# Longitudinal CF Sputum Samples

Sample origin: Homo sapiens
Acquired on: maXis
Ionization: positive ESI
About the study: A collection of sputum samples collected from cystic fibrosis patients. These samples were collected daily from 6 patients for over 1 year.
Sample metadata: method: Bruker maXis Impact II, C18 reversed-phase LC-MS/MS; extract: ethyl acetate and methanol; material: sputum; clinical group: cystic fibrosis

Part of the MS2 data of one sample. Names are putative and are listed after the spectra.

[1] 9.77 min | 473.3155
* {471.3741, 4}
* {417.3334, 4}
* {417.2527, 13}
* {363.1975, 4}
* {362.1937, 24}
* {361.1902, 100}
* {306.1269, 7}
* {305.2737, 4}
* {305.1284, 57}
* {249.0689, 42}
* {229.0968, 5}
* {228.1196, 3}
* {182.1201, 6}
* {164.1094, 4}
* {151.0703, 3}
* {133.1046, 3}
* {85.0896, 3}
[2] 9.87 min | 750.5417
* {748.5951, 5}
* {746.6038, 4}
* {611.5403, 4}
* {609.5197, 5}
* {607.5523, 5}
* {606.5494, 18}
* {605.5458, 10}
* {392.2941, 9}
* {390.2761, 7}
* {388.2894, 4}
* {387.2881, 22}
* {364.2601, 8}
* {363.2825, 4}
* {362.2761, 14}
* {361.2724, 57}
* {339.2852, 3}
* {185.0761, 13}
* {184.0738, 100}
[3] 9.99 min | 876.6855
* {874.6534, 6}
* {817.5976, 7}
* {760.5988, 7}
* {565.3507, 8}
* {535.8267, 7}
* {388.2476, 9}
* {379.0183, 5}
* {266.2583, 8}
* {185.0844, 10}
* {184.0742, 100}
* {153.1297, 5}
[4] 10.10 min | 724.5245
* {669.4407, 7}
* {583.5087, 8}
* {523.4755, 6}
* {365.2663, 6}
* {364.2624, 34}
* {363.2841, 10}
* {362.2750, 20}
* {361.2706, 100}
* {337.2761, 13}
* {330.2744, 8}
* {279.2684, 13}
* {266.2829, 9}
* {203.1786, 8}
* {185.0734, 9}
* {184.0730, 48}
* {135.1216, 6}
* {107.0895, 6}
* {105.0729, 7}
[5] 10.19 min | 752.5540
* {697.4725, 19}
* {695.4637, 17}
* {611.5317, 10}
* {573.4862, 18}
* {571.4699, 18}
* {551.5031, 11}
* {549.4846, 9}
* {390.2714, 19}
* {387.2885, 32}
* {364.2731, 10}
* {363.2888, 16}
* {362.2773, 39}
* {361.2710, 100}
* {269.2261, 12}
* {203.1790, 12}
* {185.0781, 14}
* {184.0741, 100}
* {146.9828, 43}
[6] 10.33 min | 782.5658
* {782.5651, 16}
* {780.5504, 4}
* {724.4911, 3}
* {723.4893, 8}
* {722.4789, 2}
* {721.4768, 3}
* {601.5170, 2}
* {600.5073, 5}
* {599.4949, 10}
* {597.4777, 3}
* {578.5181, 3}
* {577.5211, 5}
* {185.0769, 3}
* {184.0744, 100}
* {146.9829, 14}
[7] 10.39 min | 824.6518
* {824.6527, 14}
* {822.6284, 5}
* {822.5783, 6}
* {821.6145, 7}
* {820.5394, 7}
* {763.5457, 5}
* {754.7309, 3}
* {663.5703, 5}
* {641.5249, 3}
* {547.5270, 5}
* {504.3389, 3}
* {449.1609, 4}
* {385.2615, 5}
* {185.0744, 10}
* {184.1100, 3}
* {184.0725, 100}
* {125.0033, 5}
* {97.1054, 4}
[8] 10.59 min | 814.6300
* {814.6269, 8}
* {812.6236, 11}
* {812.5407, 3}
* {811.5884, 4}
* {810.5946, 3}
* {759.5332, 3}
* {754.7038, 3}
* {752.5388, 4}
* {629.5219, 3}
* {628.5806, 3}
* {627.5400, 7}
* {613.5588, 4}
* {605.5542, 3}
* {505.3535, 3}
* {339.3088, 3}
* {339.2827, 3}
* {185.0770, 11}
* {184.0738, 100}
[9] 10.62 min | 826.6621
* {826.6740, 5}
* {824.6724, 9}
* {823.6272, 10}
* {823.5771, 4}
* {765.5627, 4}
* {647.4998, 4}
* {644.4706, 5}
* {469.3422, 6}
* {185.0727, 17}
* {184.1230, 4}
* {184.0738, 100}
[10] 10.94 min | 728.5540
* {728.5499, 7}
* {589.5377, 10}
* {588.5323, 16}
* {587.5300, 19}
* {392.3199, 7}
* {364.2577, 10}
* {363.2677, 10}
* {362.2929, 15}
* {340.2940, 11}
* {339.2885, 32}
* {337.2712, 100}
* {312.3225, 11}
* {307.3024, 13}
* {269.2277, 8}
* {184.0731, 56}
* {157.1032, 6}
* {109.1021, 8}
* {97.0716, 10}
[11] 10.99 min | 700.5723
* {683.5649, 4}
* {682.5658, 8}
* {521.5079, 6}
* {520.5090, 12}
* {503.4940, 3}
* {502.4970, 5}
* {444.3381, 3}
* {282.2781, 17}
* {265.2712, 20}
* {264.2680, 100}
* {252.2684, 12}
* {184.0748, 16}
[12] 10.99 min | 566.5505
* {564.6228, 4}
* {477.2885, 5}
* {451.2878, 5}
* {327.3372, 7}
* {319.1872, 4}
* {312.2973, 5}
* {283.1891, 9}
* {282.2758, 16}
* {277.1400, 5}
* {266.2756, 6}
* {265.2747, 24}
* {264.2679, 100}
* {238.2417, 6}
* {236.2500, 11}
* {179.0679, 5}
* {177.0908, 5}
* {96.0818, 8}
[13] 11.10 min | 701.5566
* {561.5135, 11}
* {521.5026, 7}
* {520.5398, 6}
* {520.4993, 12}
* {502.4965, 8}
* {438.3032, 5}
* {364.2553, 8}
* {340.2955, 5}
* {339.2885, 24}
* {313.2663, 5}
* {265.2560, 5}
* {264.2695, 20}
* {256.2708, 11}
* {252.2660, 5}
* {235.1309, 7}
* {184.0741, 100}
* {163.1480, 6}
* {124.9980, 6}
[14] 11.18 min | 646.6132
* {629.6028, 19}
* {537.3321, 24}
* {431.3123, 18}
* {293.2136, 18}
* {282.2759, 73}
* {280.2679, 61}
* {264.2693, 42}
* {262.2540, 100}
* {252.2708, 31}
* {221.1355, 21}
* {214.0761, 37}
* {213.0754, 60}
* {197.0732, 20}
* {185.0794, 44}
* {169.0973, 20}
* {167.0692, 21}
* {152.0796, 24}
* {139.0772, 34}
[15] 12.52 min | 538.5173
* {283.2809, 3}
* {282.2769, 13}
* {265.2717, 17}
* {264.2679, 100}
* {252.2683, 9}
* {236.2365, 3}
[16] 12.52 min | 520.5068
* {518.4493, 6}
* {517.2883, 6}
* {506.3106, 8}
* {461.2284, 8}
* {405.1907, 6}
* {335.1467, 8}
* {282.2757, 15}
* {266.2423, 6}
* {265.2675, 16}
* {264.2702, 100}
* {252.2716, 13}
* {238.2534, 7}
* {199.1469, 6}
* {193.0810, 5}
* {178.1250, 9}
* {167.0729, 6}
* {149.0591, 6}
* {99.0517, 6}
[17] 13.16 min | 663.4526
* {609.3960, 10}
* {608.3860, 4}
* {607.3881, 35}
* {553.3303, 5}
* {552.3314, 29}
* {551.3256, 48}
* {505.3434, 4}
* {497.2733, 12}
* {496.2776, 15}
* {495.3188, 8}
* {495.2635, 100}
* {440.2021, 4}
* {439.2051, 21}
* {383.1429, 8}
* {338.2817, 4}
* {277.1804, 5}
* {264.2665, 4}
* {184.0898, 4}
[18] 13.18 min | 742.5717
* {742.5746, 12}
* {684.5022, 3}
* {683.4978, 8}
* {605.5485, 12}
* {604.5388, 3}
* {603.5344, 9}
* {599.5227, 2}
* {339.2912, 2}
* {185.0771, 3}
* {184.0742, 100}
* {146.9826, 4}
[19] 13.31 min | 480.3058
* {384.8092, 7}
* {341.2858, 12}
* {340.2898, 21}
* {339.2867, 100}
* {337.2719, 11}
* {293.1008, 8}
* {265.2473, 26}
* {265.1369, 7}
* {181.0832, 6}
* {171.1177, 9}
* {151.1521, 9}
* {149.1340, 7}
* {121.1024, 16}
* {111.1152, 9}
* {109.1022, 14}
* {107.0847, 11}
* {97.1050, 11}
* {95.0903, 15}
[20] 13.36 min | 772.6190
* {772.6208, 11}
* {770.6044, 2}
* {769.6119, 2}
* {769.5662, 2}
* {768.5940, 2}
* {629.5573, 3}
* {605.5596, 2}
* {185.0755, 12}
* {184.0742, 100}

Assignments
1 (473.3155): C29H46O3P+; most likely C29H45O3P as [M+H]+. No structure assigned. Class: Benzene and substituted derivatives.
Assigned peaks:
229.0968 C11H18O3P+
305.1284 C17H22O3P+
361.1902 C21H30O3P+
417.2527 C25H38O3P+
Ranked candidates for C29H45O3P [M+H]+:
CC(C)(C)c1ccc(OP(C)(=O)Oc2ccc(C(C)(C)C)cc2C(C)(C)C)c(C(C)(C)C)c1 (0.25)
bis(2,4-ditert-butylphenyl) methyl phosphite, COP(Oc1ccc(C(C)(C)C)cc1C(C)(C)C)Oc1ccc(C(C)(C)C)cc1C(C)(C)C (0.14)
Cc1cc(C(C)(C)C)c(OP(O)Oc2ccc(C(C)(C)C)cc2C(C)(C)C)c(C(C)(C)C)c1 (0.11)
something else (0.50)
2 (750.5417): The ion is C43H77NO7P+. Class: Glycerophospholipids.
Assigned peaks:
184.0738 C5H15NO4P+
361.2724 C23H37O3+
364.2601 C18H39NO4P+
387.2881 C25H39O3+
392.2941 C27H38NO+
605.5458 C39H73O4+
3 (876.6855): Lipid: PC O-44:6 (C52H94NO7P, [M+H]+).
Assigned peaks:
184.0742 C12H10NO+
388.2476 C23H34NO4+
760.5988 C46H83NO5P+
4 (724.5245): The ion is C41H75NO7P+. Class: Glycerophospholipids.
Assigned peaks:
184.0730 C5H15NO4P+
203.1786 C15H23+
266.2829 C18H36N+
279.2684 C19H35O+
337.2761 C24H35N+•
361.2706 C23H37O3+
583.5087 C39H67O3+
5 (752.5540): The ion is C43H79NO7P+. Class: Glycerophospholipids.
Assigned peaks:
146.9828 C4H4O4P+
184.0741 C12H10NO+
203.1790 C15H23+
269.2261 C20H29+
361.2710 C23H37O3+
363.2888 C23H39O3+
387.2885 C25H39O3+
549.4846 C35H65O4+
551.5031 C35H67O4+
571.4699 C37H63O4+
573.4862 C37H65O4+
6 (782.5658): The ion is C42H82NNaO8P+. Class: Glycerophospholipids.
Assigned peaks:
146.9829 C4H4O4P+
184.0744 C12H10NO+
723.4893 C39H73NaO8P+
782.5651 precursor
7 (824.6518): ether phosphatidylcholine; PC O-40:4; C48H90NO7P; [M+H]+.
Assigned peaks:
184.0725 C5H15NO4P+
824.6527 precursor
8 (814.6300): [M+H]+ of PC 38:2, C46H88NO8P (rule-based lipid annotation).
Assigned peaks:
184.0738 C5H15NO4P+
9 (826.6621): ether phosphatidylcholine; PC O-40:3; C48H92NO7P; [M+H]+.
Assigned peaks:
184.0738 C5H15NO4P+
469.3422 C27H50O4P+
647.4998 C36H72O7P+
10 (728.5540): The ion is C41H79NO7P+. Class: Glycerophospholipids.
Assigned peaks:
184.0731 C5H15NO4P+
337.2712 C21H37O3+
339.2885 C21H39O3+
363.2677 C26H35O+
364.2577 C18H39NO4P+
588.5323 C38H70NO3+
728.5499 precursor
11 (700.5723): Level 3: HexCer 18:1;O2/16:0 | C40H77NO8 | [M+H]+.
Assigned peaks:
252.2684 C17H34N+
264.2680 C18H34N+
282.2781 C18H36NO+
502.4970 C34H64NO+
520.5090 C34H66NO2+
521.5079 C38H65+
12 (566.5505): Level 3: Cer 18:1;O2/18:0 | C36H71NO3 | [M+H]+. Double-bond positions are not determined.
Assigned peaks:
264.2679 C18H34N+
13 (701.5566): Level 3: SM 34:2;O2 | C39H77N2O6P | [M+H]+.
Assigned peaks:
124.9980 C4HN2O3+
163.1480 C12H19+
184.0741 C12H10NO+
235.1309 C14H19O3+
264.2695 C18H34N+
339.2885 C21H39O3+
502.4965 C34H64NO+
521.5026 C33H65N2O2+
14 (646.6132): Cer 42:3;O2, C42H79NO3, [M+H]+; ceramide by its class-specific fragments.
Assigned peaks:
167.0692 C9H11O3+
264.2693 C18H34N+
15 (538.5173): Lipid: Cer 18:1;O2/16:0 (C34H67NO3, [M+H]+). Double-bond positions are not determined.
Assigned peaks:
252.2683 C17H34N+
264.2679 C18H34N+
282.2769 C18H36NO+
16 (520.5068): Fragments are those of a ceramide. Mass fits Cer 18:1;O2/16:0, C34H67NO3, as [M+H-H2O]+.
Assigned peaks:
199.1469 C15H19+
238.2534 C16H32N+
17 (663.4526): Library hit: Tris(2,4-di-tert-butylphenyl)phosphate; C42H63O4P; [M+H]+; CC(C)(C)c1ccc(OP(=O)(Oc2ccc(C(C)(C)C)cc2C(C)(C)C)Oc2ccc(C(C)(C)C)cc2C(C)(C)C)c(C(C)(C)C)c1. (Organic acids and derivatives > Organic phosphoric acids and derivatives).
Assigned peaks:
495.2635 C30H40O4P+
551.3256 C34H48O4P+
552.3314 C34H49O4P+•
607.3881 C38H56O4P+
18 (742.5717): C42H81NO7P+; most likely C42H80NO7P as [M+H]+. No structure assigned. Class: Glycerophospholipids.
Assigned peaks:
184.0742 C12H10NO+
603.5344 C39H71O4+
605.5485 C39H73O4+
683.4978 C39H72O7P+
742.5746 precursor
19 (480.3058): Level 3: LPE 18:1 | C23H46NO7P | [M+H]+.
Assigned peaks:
107.0847 C8H11+
337.2719 C21H37O3+
339.2867 C21H39O3+
20 (772.6190): Lipid: PC O-36:2 (C44H86NO7P, [M+H]+).
Assigned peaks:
184.0742 C12H10NO+
772.6208 precursor
